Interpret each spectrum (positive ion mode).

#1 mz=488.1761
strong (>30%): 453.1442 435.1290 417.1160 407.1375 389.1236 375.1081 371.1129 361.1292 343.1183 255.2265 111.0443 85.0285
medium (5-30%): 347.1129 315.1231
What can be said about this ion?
Ion formula C21H30NO12+; adduct and structure open. (p = 0.99). RT 194 s.
Peak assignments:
- 435.1290 C21H23O10+ loss of 2 H2O + NH3
- 389.1236 C20H21O8+ loss of CH9NO4
- 375.1081 C19H19O8+
- 371.1129 C20H19O7+
- 361.1292 C19H21O7+
- 347.1129 C18H19O7+
- 343.1183 C19H19O6+
- 315.1231 C18H19O5+
- 111.0443 C6H7O2+
- 85.0285 C4H5O2+

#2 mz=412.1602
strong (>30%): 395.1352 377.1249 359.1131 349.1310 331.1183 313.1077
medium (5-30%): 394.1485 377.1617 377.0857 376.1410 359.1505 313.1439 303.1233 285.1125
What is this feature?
Ion formula C19H26NO9+; adduct and structure open. (p = 1.00). RT 199 s.
Peak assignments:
- 395.1352 C19H23O9+ loss of NH3
- 394.1485 C19H24NO8+ loss of H2O
- 377.1249 C19H21O8+ loss of H2O + NH3
- 376.1410 C19H22NO7+ loss of 2 H2O
- 359.1131 C19H19O7+ loss of 2 H2O + NH3
- 331.1183 C18H19O6+ loss of CH7NO3
- 313.1077 C18H17O5+ loss of CH9NO4
- 303.1233 C17H19O5+
- 285.1125 C17H17O4+

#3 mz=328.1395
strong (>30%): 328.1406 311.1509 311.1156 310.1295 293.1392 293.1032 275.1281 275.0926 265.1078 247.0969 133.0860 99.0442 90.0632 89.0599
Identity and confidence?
Ion formula C15H22NO7+; adduct and structure open. (p = 1.00). RT 201 s.
Peak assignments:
- 328.1406 C15H22NO7+ precursor
- 310.1295 C15H20NO6+ loss of H2O
- 293.1032 C15H17O6+ loss of H2O + NH3
- 275.0926 C15H15O5+ loss of 2 H2O + NH3
- 265.1078 C14H17O5+ loss of CH5NO2
- 247.0969 C14H15O4+ loss of CH7NO3
- 133.0860 C6H13O3+
- 99.0442 C5H7O2+
- 89.0599 C4H9O2+

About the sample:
Source given for the study: environmental samples
Mass spectrometer: Q Exactive
Study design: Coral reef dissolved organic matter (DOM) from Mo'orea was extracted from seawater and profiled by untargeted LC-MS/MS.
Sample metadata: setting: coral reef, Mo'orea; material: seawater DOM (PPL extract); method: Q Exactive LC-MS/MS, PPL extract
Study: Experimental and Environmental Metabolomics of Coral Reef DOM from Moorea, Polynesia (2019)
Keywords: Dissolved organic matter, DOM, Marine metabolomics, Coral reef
